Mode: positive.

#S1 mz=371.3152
95.0833 22
96.0850 9
97.0658 100 C6H9O+
98.0666 12
101.0577 11
105.0730 6
115.0750 52 C6H11O2+
116.0777 7
143.0847 11 C11H11+
184.1111 7
202.2323 10
203.1811 6
211.2005 6
211.2489 6
221.2230 10
239.2393 33
255.2428 8
257.2475 6 C16H33O2+
270.2427 6
281.0849 10
282.2855 8
291.2670 9 C20H35O+
313.2093 6
353.3050 28 C22H41O3+
354.3080 6
355.3221 7
369.2924 29
371.3129 20 C22H43O4+ (precursor)
What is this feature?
Composition C22H43O4+; not identified further. Estimated probability 0.98. Eluted at 7.2 min.

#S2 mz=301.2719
81.0722 3
95.0864 4 C7H11+
97.0663 6
107.0786 3
111.1151 4
121.1033 6
123.1175 7 C9H15+
125.1292 3
135.1165 6 C10H15+
137.1288 3
139.1093 7
143.1063 4 C8H15O2+
144.1066 3
151.1153 3
163.1505 5
171.1381 5 C10H19O2+
193.1576 3
195.1757 4
199.1675 5 C12H23O2+
201.1659 3
219.2087 22 C16H27+
220.2097 5
237.2203 24 C16H29O+
256.2368 3
265.2457 3
283.2219 3
283.2628 100 C18H35O2+
284.2646 18
Best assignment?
Likely formula C18H36O3 ([M+H]+, ion C18H37O3+). Class: Fatty Acyls. Estimated probability 0.95. Eluted at 7.3 min.
Possible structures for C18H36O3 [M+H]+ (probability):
- ethyl 16-hydroxyhexadecanoate, CCOC(=O)CCCCCCCCCCCCCCCO 6%
- ethyl 3-hydroxyhexadecanoate, CCCCCCCCCCCCCC(O)CC(=O)OCC 5%
- not listed 89%

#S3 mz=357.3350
97.0653 19 C6H9O+
97.0980 24
99.1182 15
111.1158 20 C8H15+
121.0997 19 C9H13+
123.1163 12 C9H15+
125.0939 12
125.1315 20 C9H17+
153.1293 17
167.1443 20
171.1366 18 C10H19O2+
177.1609 15
181.1566 20
185.1526 14 C11H21O2+
199.1703 14 C12H23O2+
209.1934 18
213.1817 16
223.2074 12
227.2032 15
239.2351 15 C16H31O+
241.2124 17
255.2321 18 C16H31O2+
265.2495 15
303.3066 24 C22H39+
321.3121 100 C22H41O+
322.3141 18
339.3263 47 C22H43O2+
340.3271 12
What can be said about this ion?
Likely formula C22H44O3 ([M+H]+, ion C22H45O3+). Class: Fatty Acyls. Estimated probability 0.95. Eluted at 7.6 min.

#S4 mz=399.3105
95.0846 4 C7H11+
97.0646 21 C6H9O+
109.0638 3
109.1028 4
113.0583 12 C6H9O2+
115.0730 11
125.0316 3
125.0591 89 C7H9O2+
125.1230 3
137.1336 3
138.1337 3
143.0711 100 C7H11O3+
144.0745 6
161.0809 4
179.1847 3
191.1856 6
195.1389 4
207.1382 4
217.1396 3
239.2371 49 C16H31O+
240.2345 4
279.2320 3
299.1579 5
381.3004 17 C23H41O4+
382.3037 4
397.2909 4
397.3248 3
399.3149 45
Best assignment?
Composition C23H43O5+; not identified further. Estimated probability 0.99. Eluted at 7.7 min.

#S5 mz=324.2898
83.0860 9 C6H11+
85.1015 13 C6H13+
95.0846 10 C7H11+
97.0635 9 C6H9O+
99.0384 9
99.1174 10 C7H15+
111.1158 9 C8H15+
115.0738 9 C6H11O2+
121.0998 10 C9H13+
137.1337 16
163.1083 8
177.1596 21
185.1512 8
185.1643 8
192.1805 9
195.1709 10
199.1755 10
201.1672 10
205.1936 8 C15H25+
209.1881 16 C14H25O+
231.2117 13 C17H27+
247.2382 25
248.2468 14
265.2535 100 C18H33O+
266.2512 16
283.2616 59 C18H35O2+
284.2870 62
301.2802 9
Identity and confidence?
Composition C20H38NO2+; not identified further. Estimated probability 0.95. Eluted at 7.8 min.

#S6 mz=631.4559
149.1347 12 C8H18FO+
170.1202 14
171.1018 23
175.1516 15
189.1068 15
217.1949 12
231.2130 12 C14H28FO+
239.1785 15
269.1975 14
273.2560 14 C20H33+
289.2932 22
290.3042 17 C13H36N7+
300.2031 12
381.3555 39 C22H45N4O+
398.3679 13 C22H45FN5+
407.3351 21
407.3641 19
425.3460 100 C24H43F2N4+
426.3370 18
426.3597 20
441.3823 19
443.3507 97
444.3603 33
593.3885 12
613.4492 22 C34H55F2N8+
628.4861 14
629.3948 22
629.4499 26
Identity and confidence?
C34H57F2N8O+ fits the precursor and fragments; [M+H]+ of C34H56F2N8O. Structure not assigned. Eluted at 7.9 min.

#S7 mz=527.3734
95.0853 23 C7H11+
109.1024 11
151.1109 42 C10H15O+
173.1322 7 C13H17+
175.1478 26 C13H19+
187.1485 37 C14H19+
189.1638 12 C14H21+
190.1639 6
199.1500 10
201.1632 38 C15H21+
202.1687 9
213.1665 7
215.1802 11 C16H23+
219.1712 10
233.1898 7 C16H25O+
235.1707 8 C15H23O2+
269.2251 16 C20H29+
270.2313 6
329.2469 26 C22H33O2+
357.2345 12
389.3159 7
407.3284 31 C29H43O+
408.3328 8
449.3414 59 C31H45O2+
450.3478 21
467.3523 100 C31H47O3+
468.3572 35
527.3719 7 C33H51O5+ (precursor)
What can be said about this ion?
Composition C33H51O5+; not identified further. Estimated probability 0.99. Eluted at 8.0 min.
Possible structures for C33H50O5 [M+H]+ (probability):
- COC(=O)C12CCC3(C)C(=CCC4C5(C)CCC(=O)C(C)(C)C5CCC43C)C1CC(C)(C)C(OC(C)=O)C2 6%
- COC(=O)C12CCC(C)=C(C=CC34OC3(C)CCC3C(C)(C)C(OC(C)=O)CCC34C)C1CC(C)(C)CC2 5%
- not listed 89%

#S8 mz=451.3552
95.0868 11
107.0859 5 C8H11+
109.1006 8 C8H13+
121.1003 6 C9H13+
137.1301 4
151.0718 4
161.1361 5
173.1323 5 C13H17+
177.1643 26 C13H21+
187.1469 26 C14H19+
189.1655 17
190.1699 5
191.1800 4 C14H23+
200.1573 5
201.1620 27 C15H21+
203.1802 15 C15H23+
213.1653 4
217.1927 7
229.1939 5 C17H25+
239.1790 8 C18H23+
241.2033 5
247.1678 5 C16H23O2+
261.1850 11 C17H25O2+
273.1887 6
391.3357 45 C29H43+
392.3388 5
449.3251 16
451.3568 100 C31H47O2+ (precursor)
What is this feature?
Composition C31H47O2+; not identified further. Class: Prenol lipids. Estimated probability 0.95. Eluted at 8.0 min.
Possible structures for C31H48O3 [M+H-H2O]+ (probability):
- methyl betulonate, C=C(C)C1CCC2(C(=O)OC)CCC3(C)C(CCC4C5(C)CCC(=O)C(C)(C)C5CCC43C)C12 7%
- COC(=O)C12CCC(C)(C)CC1C1=CCC3C4(C)CC=CC(C)(C)C4CCC3(C)C1(C)CC2O 3%
- not listed 90%

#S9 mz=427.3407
83.0848 3
85.0991 3
95.0859 8 C7H11+
97.0640 17 C6H9O+
109.1004 9 C8H13+
113.0590 3
115.0745 3
123.1160 6 C9H15+
125.0595 62 C7H9O2+
126.0615 7
135.1189 3
143.0698 100 C7H11O3+
161.0780 5
205.1947 4
213.1112 2
217.1960 2
249.2561 5 C18H33+
267.2659 53 C18H35O+
268.2676 8
349.3378 3
407.3210 4
407.3682 4
409.3278 24 C25H45O4+
410.3276 5
425.2721 2
425.3381 9
425.3732 8
427.3437 33 C25H47O5+ (precursor)
Identity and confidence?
Likely formula C25H46O5 ([M+H]+, ion C25H47O5+). Estimated probability 0.86. Eluted at 8.3 min.

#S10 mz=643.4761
125.0964 9 C8H13O+
171.1014 13 C9H15O3+
189.1102 20
190.1170 4
227.1285 49 C12H19O4+
228.1354 7
239.2375 4 C16H31O+
245.1390 41 C12H21O5+
246.1407 4
295.1898 4 C17H27O4+
313.2736 31 C19H37O3+
314.2765 4
369.2289 82 C20H33O6+
370.2304 11
385.2178 6
387.2382 100 C20H35O7+
388.2421 34
455.3708 31 C27H51O5+
456.3765 14
481.3499 5 C28H49O6+
483.3681 56 C28H51O6+
484.3725 17
485.3833 4 C28H53O6+
623.4565 5
625.4687 95 C36H65O8+
626.4719 29
627.4687 7
643.4685 7
What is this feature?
Composition C36H67O9+; not identified further. Estimated probability 0.98. Eluted at 8.3 min.

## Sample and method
Instrument: maXis
Run type: blank
Study: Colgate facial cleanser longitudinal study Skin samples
Keywords: Facial cleanser, skin, temporal
Repository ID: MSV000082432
